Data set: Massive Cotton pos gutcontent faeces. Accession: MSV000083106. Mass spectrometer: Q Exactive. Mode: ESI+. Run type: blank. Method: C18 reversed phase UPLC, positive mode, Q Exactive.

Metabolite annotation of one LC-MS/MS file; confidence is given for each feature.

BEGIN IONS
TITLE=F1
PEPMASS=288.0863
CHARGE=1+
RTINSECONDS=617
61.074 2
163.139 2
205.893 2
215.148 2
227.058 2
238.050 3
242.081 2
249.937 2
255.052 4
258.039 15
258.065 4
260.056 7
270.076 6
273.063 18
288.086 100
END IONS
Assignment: Ion C15H14NO5+, likely [M+H]+ of C15H13NO5; structure open. Estimated probability 0.94.
Peaks:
288.086 = precursor
273.063 = C14H11NO5+•
270.076 = C15H12NO4+ (loss of H2O)
260.056 = C13H10NO5+ (loss of C2H4)
238.050 = C14H8NO3+ (loss of CH6O2)
227.058 = C13H9NO3+•

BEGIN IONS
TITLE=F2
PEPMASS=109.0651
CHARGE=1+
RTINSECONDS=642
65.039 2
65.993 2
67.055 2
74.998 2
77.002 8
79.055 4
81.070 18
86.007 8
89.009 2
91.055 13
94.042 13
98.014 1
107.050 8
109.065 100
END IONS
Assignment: Ion C7H9O+, likely [M+H]+ of C7H8O; structure open. Estimated probability 0.98.
Peaks:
109.065 = precursor
94.042 = C6H6O+•
91.055 = C7H7+ (loss of H2O)
81.070 = C6H9+ (loss of CO)
79.055 = C6H7+ (loss of CH2O)
67.055 = C5H7+ (loss of C2H2O)
65.039 = C5H5+ (loss of C2H4O)
Chance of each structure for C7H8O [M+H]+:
22% O-Cresol, Cc1ccccc1O
6% p-cresol, Cc1ccc(O)cc1
4% Cc1cccc(O)c1
68% not listed

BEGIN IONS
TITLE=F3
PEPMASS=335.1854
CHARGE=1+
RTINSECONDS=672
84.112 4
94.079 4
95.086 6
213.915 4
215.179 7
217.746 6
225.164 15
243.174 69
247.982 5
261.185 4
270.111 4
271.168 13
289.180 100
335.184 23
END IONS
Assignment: Ion C19H27O5+, likely [M+H]+ of C19H26O5; structure open. Estimated probability 0.84.
Peaks:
335.184 = precursor
289.180 = C18H25O3+ (loss of CH2O2)
261.185 = C17H25O2+ (loss of C2H2O3)
243.174 = C17H23O+ (loss of C2H4O4)
225.164 = C17H21+ (loss of C2H6O5)
215.179 = C16H23+ (loss of C3H4O5)
95.086 = C7H11+

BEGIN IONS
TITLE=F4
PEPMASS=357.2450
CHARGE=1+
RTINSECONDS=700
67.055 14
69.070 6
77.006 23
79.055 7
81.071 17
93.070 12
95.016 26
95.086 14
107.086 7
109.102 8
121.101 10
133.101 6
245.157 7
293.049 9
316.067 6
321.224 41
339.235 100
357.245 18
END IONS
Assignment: The ion is best explained as C20H37O3S+.
Peaks:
357.245 = precursor
339.235 = C20H35O2S+ (loss of H2O)
321.224 = C20H33OS+ (loss of 2 H2O)
245.157 = C13H25O2S+ (loss of C7H12O)
133.101 = C10H13+
121.101 = C9H13+
109.102 = C8H13+
107.086 = C8H11+
95.086 = C7H11+
95.016 = C2H7O2S+
93.070 = C7H9+
81.071 = C6H9+
79.055 = C6H7+
77.006 = C2H5OS+
69.070 = C5H9+
67.055 = C5H7+

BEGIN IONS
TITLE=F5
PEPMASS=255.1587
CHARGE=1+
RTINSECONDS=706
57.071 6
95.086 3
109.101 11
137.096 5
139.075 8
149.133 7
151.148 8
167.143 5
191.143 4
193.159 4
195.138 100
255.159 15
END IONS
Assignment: Ion C14H23O4+, likely [M+H]+ of C14H22O4; structure open. Estimated probability 0.91.
Peaks:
255.159 = precursor
195.138 = C12H19O2+ (loss of C2H4O2)
193.159 = C13H21O+ (loss of CH2O3)
167.143 = C11H19O+ (loss of C3H4O3)
151.148 = C11H19+ (loss of C3H4O4)
149.133 = C11H17+ (loss of C3H6O4)
139.075 = C8H11O2+ (loss of C6H12O2)
137.096 = C9H13O+ (loss of C5H10O3)
109.101 = C8H13+ (loss of C6H10O4)
57.071 = C4H9+ (loss of C10H14O4)

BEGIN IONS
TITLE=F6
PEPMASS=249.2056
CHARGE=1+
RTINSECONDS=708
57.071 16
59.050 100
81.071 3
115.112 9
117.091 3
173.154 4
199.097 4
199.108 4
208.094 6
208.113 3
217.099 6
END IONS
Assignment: Ion C13H29O4+, likely [M+H]+ of C13H28O4; structure open. Likely class: Organooxygen compounds. Estimated probability 0.95.
Peaks:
115.112 = C7H15O+ (loss of C6H14O3)
59.050 = C3H7O+ (loss of C10H22O3)
57.071 = C4H9+ (loss of C9H20O4)
Chance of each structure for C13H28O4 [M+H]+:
11% Tri(propylene glycol) butyl ether, CCCCOCC(C)OCC(C)OCC(C)O
4% 2-[2-(2-butoxypropoxy)propoxy]propan-1-ol, CCCCOC(C)COC(C)COC(C)CO
3% 3-[3-(3-butoxypropoxy)propoxy]propan-1-ol, CCCCOCCCOCCCOCCCO
82% not listed

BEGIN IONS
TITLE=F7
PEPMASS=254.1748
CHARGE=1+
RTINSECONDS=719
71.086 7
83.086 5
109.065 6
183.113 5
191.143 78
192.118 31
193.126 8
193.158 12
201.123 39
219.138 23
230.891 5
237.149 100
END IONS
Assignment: Ion C14H24NO3+, likely [M+NH4]+ of C14H20O3; structure open. Estimated probability 0.93.
Peaks:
237.149 = C14H21O3+ (loss of NH3)
193.158 = C13H21O+ (loss of CH3NO2)
191.143 = C13H19O+ (loss of CH5NO2)
109.065 = C7H9O+ (loss of C7H15NO2)
83.086 = C6H11+ (loss of C8H13NO3)
71.086 = C5H11+ (loss of C9H13NO3)

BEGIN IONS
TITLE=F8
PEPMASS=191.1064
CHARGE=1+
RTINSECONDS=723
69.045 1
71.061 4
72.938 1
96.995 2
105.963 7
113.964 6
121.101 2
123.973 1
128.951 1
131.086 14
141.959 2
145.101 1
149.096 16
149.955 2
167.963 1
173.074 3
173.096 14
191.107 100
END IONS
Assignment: Composition C12H15O2+; not identified further. Estimated probability 0.99.
Peaks:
191.107 = precursor
173.096 = C12H13O+ (loss of H2O)
149.096 = C10H13O+ (loss of C2H2O)
145.101 = C11H13+ (loss of CH2O2)
131.086 = C10H11+ (loss of C2H4O2)
121.101 = C9H13+ (loss of C3H2O2)
